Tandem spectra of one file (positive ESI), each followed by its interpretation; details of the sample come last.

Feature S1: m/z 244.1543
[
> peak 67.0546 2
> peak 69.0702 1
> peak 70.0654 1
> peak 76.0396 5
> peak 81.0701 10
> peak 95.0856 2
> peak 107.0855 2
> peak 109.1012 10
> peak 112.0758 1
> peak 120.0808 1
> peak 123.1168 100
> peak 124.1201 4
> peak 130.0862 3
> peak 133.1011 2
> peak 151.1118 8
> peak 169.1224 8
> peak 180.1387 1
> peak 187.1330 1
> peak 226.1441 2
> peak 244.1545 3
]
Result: Composition C12H22NO4+; not identified further. Class: Carboxylic acids and derivatives. Retention time: 2.9 min.
Fragment ions: m/z 76.0396 C2H6NO2+ (loss of C10H16O2) | m/z 81.0701 C6H9+ (loss of C6H13NO4) | m/z 109.1012 C8H13+ (loss of C4H9NO4) | m/z 123.1168 C9H15+ (loss of C3H7NO4) | m/z 151.1118 C10H15O+ (loss of C2H7NO3) | m/z 169.1224 C10H17O2+ (loss of C2H5NO2) | m/z 244.1545 C12H22NO4+ (precursor)

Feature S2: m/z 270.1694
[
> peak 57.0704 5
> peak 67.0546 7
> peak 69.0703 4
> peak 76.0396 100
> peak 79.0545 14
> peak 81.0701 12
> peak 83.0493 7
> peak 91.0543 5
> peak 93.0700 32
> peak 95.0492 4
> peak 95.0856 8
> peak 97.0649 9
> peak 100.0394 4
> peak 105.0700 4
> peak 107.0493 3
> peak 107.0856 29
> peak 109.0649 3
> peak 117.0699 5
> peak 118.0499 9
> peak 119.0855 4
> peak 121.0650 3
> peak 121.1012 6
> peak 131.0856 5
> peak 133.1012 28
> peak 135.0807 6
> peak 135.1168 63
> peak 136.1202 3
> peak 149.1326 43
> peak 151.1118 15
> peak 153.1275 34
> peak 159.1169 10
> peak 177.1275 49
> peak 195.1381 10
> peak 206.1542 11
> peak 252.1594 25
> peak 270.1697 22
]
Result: Likely formula C14H23NO4 ([M+H]+, ion C14H24NO4+). Retention time: 2.9 min.
Ranked candidates for C14H23NO4 [M+H]+: CCCCCC1C(=O)CCC1CC(=O)NCC(=O)O (in silico) (12%) | not listed (88%)
Fragment ions: m/z 57.0704 C4H9+ | m/z 67.0546 C5H7+ | m/z 76.0396 C2H6NO2+ (loss of C12H18O2) | m/z 79.0545 C6H7+ (loss of C8H17NO4) | m/z 81.0701 C6H9+ (loss of C8H15NO4) | m/z 83.0493 C5H7O+ (loss of C9H17NO3) | m/z 91.0543 C7H7+ (loss of C7H17NO4) | m/z 93.0700 C7H9+ (loss of C7H15NO4) | m/z 95.0856 C7H11+ (loss of C7H13NO4) | m/z 97.0649 C6H9O+ (loss of C8H15NO3) | m/z 100.0394 C4H6NO2+ (loss of C10H18O2) | m/z 107.0856 C8H11+ (loss of C6H13NO4) | m/z 117.0699 C9H9+ (loss of C5H15NO4) | m/z 118.0499 C4H8NO3+ (loss of C10H16O) | m/z 119.0855 C9H11+ (loss of C5H13NO4) | m/z 121.1012 C9H13+ (loss of C5H11NO4) | m/z 131.0856 C10H11+ (loss of C4H13NO4) | m/z 133.1012 C10H13+ (loss of C4H11NO4) | m/z 135.0807 C9H11O+ (loss of C5H13NO3) | m/z 135.1168 C10H15+ (loss of C4H9NO4) | m/z 149.1326 C11H17+ (loss of C3H7NO4) | m/z 151.1118 C10H15O+ (loss of C4H9NO3) | m/z 153.1275 C10H17O+ (loss of C4H7NO3) | m/z 159.1169 C12H15+ (loss of C2H9NO4) | m/z 177.1275 C12H17O+ (loss of C2H7NO3) | m/z 195.1381 C12H19O2+ (loss of C2H5NO2) | m/z 206.1542 C13H20NO+ (loss of CH2O2 + H2O) | m/z 252.1594 C14H22NO3+ (loss of H2O) | m/z 270.1697 C14H24NO4+ (precursor)

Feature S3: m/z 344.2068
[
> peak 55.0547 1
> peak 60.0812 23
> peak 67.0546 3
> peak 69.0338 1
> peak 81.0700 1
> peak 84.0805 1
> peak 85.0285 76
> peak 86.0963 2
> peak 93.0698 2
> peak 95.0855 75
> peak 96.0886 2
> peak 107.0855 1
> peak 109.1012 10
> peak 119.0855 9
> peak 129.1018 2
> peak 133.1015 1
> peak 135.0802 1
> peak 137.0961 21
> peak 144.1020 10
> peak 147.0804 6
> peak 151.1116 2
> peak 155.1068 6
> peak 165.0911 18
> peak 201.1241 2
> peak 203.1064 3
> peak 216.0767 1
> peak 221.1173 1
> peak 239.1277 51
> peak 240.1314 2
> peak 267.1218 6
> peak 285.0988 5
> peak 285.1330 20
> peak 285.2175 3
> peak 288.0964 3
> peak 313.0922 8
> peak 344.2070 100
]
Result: Level 3: CAR 10:2;O2 | C17H29NO6 | [M+H]+. Retention time: 3.0 min.
Fragment ions: m/z 60.0812 C3H10N+ | m/z 67.0546 C5H7+ | m/z 85.0285 C4H5O2+ | m/z 95.0855 C7H11+ | m/z 109.1012 C8H13+ | m/z 119.0855 C9H11+ | m/z 137.0961 C9H13O+ | m/z 144.1020 C7H14NO2+ | m/z 147.0804 C10H11O+ (loss of C7H19NO5) | m/z 155.1068 C9H15O2+ (loss of C8H15NO4) | m/z 165.0911 C10H13O2+ (loss of C7H17NO4) | m/z 239.1277 C13H19O4+ (loss of C4H11NO2) | m/z 267.1218 C14H19O5+ (loss of C3H11NO) | m/z 285.1330 C14H21O6+ (loss of C3H9N) | m/z 344.2070 C17H30NO6+ (precursor)

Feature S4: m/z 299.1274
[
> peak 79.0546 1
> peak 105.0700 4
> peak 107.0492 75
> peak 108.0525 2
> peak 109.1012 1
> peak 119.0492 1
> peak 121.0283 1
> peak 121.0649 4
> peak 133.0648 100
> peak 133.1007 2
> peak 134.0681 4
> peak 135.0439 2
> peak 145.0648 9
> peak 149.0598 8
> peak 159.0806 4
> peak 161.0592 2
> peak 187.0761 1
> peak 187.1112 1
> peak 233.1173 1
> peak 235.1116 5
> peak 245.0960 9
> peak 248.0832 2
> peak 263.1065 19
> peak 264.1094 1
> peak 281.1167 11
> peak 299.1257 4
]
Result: [M+H]+, C18H18O4, O=C1OCC(Cc2cccc(O)c2)C1Cc1cccc(O)c1, Enterolactone [level 2]. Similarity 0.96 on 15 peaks. Retention time: 3.0 min.
Fragment ions: m/z 79.0546 C6H7+ | m/z 105.0700 C8H9+ (loss of C10H10O4) | m/z 107.0492 C7H7O+ from *Cc1cccc(O)c1 | m/z 119.0492 C8H7O+ (loss of C10H12O3) | m/z 121.0283 C7H5O2+ (loss of C11H14O2) | m/z 121.0649 C8H9O+ (loss of C10H10O3) | m/z 133.0648 C9H9O+ (loss of C9H10O3) | m/z 135.0439 C8H7O2+ (loss of C10H12O2) | m/z 145.0648 C10H9O+ (loss of C8H10O3) | m/z 149.0598 C9H9O2+ (loss of C9H10O2) | m/z 159.0806 C11H11O+ (loss of C7H8O3) | m/z 161.0592 C10H9O2+ (loss of C8H10O2) | m/z 187.0761 C12H11O2+ (loss of C6H8O2) | m/z 235.1116 C17H15O+ (loss of CH2O2 + H2O) | m/z 245.0960 C18H13O+ (loss of 3 H2O) | m/z 263.1065 C18H15O2+ (loss of 2 H2O) | m/z 281.1167 C18H17O3+ (loss of H2O) | m/z 299.1257 C18H19O4+ (precursor)

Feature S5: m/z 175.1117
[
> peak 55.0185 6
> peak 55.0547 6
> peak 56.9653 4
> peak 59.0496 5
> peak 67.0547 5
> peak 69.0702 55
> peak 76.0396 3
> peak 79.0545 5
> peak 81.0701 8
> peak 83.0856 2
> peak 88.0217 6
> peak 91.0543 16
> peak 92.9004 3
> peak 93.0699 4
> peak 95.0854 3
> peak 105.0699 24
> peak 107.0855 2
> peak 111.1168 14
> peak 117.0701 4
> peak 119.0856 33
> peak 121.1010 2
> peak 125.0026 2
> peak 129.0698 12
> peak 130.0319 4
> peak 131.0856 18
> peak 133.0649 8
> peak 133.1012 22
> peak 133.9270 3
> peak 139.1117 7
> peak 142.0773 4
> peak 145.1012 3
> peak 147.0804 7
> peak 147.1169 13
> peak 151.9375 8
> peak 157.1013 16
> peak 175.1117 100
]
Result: Composition C12H15O+; not identified further. Retention time: 3.0 min.
Fragment ions: m/z 55.0185 C3H3O+ (loss of C9H12) | m/z 55.0547 C4H7+ (loss of C8H8O) | m/z 59.0496 C3H7O+ (loss of C9H8) | m/z 67.0547 C5H7+ (loss of C7H8O) | m/z 69.0702 C5H9+ (loss of C7H6O) | m/z 79.0545 C6H7+ (loss of C6H8O) | m/z 81.0701 C6H9+ (loss of C6H6O) | m/z 91.0543 C7H7+ (loss of C5H8O) | m/z 93.0699 C7H9+ (loss of C5H6O) | m/z 95.0854 C7H11+ (loss of C5H4O) | m/z 105.0699 C8H9+ (loss of C4H6O) | m/z 117.0701 C9H9+ (loss of C3H6O) | m/z 119.0856 C9H11+ (loss of C3H4O) | m/z 129.0698 C10H9+ (loss of C2H6O) | m/z 131.0856 C10H11+ (loss of C2H4O) | m/z 133.0649 C9H9O+ (loss of C3H6) | m/z 133.1012 C10H13+ (loss of C2H2O) | m/z 145.1012 C11H13+ (loss of CH2O) | m/z 147.0804 C10H11O+ (loss of C2H4) | m/z 147.1169 C11H15+ (loss of CO) | m/z 157.1013 C12H13+ (loss of H2O) | m/z 175.1117 C12H15O+ (precursor)

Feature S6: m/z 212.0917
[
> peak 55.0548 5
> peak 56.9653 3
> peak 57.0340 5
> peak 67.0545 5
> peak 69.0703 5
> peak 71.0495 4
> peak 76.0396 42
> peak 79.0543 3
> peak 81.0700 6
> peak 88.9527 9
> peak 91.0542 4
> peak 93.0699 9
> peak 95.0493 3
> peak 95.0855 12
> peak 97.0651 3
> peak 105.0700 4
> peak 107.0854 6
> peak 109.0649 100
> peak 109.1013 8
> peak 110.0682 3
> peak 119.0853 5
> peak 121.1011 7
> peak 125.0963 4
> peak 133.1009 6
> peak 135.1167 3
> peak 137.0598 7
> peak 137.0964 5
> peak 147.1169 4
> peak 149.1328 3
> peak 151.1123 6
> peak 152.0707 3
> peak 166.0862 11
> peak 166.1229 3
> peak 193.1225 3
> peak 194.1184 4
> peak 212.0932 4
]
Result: Likely formula C10H13NO4 ([M+H]+, ion C10H14NO4+). Retention time: 3.0 min.
Fragment ions: m/z 55.0548 C4H7+ (loss of C6H7NO4) | m/z 57.0340 C3H5O+ (loss of C7H9NO3) | m/z 67.0545 C5H7+ (loss of C5H7NO4) | m/z 69.0703 C5H9+ (loss of C5H5NO4) | m/z 71.0495 C4H7O+ (loss of C6H7NO3) | m/z 76.0396 C2H6NO2+ (loss of C8H8O2) | m/z 81.0700 C6H9+ (loss of C4H5NO4) | m/z 91.0542 C7H7+ (loss of C3H7NO4) | m/z 93.0699 C7H9+ (loss of C3H5NO4) | m/z 95.0855 C7H11+ (loss of C3H3NO4) | m/z 107.0854 C8H11+ (loss of C2H3NO4) | m/z 109.0649 C7H9O+ (loss of C3H5NO3) | m/z 109.1013 C8H13+ (loss of C2HNO4) | m/z 119.0853 C9H11+ (loss of CH3NO4) | m/z 121.1011 C9H13+ (loss of CHNO4) | m/z 137.0598 C8H9O2+ (loss of C2H5NO2) | m/z 137.0964 C9H13O+ (loss of CHNO3) | m/z 166.0862 C9H12NO2+ (loss of CH2O2) | m/z 212.0932 C10H14NO4+ (precursor)

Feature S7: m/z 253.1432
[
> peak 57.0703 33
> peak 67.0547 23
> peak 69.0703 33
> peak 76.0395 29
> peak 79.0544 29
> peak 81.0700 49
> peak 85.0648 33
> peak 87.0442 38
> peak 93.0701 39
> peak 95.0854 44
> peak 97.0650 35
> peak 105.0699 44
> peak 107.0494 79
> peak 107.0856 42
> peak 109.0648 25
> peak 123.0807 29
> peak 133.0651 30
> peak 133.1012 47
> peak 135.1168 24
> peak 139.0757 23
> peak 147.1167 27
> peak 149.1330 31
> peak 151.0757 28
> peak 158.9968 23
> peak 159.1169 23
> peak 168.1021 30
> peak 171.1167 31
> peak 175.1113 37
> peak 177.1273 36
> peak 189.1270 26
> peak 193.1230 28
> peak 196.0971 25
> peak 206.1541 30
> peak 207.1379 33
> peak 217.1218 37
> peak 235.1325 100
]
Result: Likely formula C14H20O4 ([M+H]+, ion C14H21O4+). Retention time: 3.0 min.
Ranked candidates for C14H20O4 [M+H]+: Frequentin, CCCC=CC=CC1CC(=O)C(O)C(O)C1C=O (9%) | CC(C)=CCCC1=CCC(C(=O)O)C(C(=O)O)C1 (6%) | not listed (85%)
Fragment ions: m/z 57.0703 C4H9+ (loss of C10H12O4) | m/z 67.0547 C5H7+ (loss of C9H14O4) | m/z 69.0703 C5H9+ (loss of C9H12O4) | m/z 79.0544 C6H7+ (loss of C8H14O4) | m/z 81.0700 C6H9+ (loss of C8H12O4) | m/z 85.0648 C5H9O+ (loss of C9H12O3) | m/z 87.0442 C4H7O2+ (loss of C10H14O2) | m/z 93.0701 C7H9+ (loss of C7H12O4) | m/z 95.0854 C7H11+ (loss of C7H10O4) | m/z 97.0650 C6H9O+ (loss of C8H12O3) | m/z 105.0699 C8H9+ (loss of C6H12O4) | m/z 107.0494 C7H7O+ (loss of C7H14O3) | m/z 107.0856 C8H11+ (loss of C6H10O4) | m/z 109.0648 C7H9O+ (loss of C7H12O3) | m/z 123.0807 C8H11O+ (loss of C6H10O3) | m/z 133.0651 C9H9O+ (loss of C5H12O3) | m/z 133.1012 C10H13+ (loss of C4H8O4) | m/z 135.1168 C10H15+ (loss of C4H6O4) | m/z 139.0757 C8H11O2+ (loss of C6H10O2) | m/z 147.1167 C11H15+ (loss of C3H6O4) | m/z 149.1330 C11H17+ (loss of C3H4O4) | m/z 151.0757 C9H11O2+ (loss of C5H10O2) | m/z 159.1169 C12H15+ (loss of C2H6O4) | m/z 171.1167 C13H15+ (loss of CH6O4) | m/z 175.1113 C12H15O+ (loss of C2H6O3) | m/z 177.1273 C12H17O+ (loss of C2H4O3) | m/z 189.1270 C13H17O+ (loss of CH2O2 + H2O) | m/z 193.1230 C12H17O2+ (loss of C2H4O2) | m/z 207.1379 C13H19O2+ (loss of CH2O2) | m/z 217.1218 C14H17O2+ (loss of 2 H2O) | m/z 235.1325 C14H19O3+ (loss of H2O)

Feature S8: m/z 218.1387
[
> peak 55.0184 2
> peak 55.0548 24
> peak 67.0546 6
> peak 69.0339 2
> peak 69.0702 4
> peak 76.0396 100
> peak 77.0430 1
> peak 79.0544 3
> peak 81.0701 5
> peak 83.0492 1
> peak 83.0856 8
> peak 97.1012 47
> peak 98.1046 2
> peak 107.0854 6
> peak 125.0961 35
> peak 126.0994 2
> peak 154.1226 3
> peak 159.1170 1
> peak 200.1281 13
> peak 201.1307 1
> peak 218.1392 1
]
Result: Composition C10H20NO4+; not identified further. Class: Carboxylic acids and derivatives. Retention time: 3.0 min.
Fragment ions: m/z 55.0548 C4H7+ (loss of C6H13NO4) | m/z 67.0546 C5H7+ (loss of C5H13NO4) | m/z 69.0702 C5H9+ (loss of C5H11NO4) | m/z 76.0396 C2H6NO2+ (loss of C8H14O2) | m/z 81.0701 C6H9+ (loss of C4H11NO4) | m/z 83.0856 C6H11+ (loss of C4H9NO4) | m/z 97.1012 C7H13+ (loss of C3H7NO4) | m/z 107.0854 C8H11+ (loss of C2H9NO4) | m/z 125.0961 C8H13O+ (loss of C2H7NO3) | m/z 200.1281 C10H18NO3+ (loss of H2O) | m/z 218.1392 C10H20NO4+ (precursor)

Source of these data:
Sample origin: Mus musculus
Mass spectrometer: Q Exactive
Run details: treatment: control (no sleep deprivation); health: healthy; strain: C57BL/6N; method: C18 reverse phase, positive mode, Q Exactive; extract: methanol-water (4:1); material: serum
Title: ONR Primary - plasma
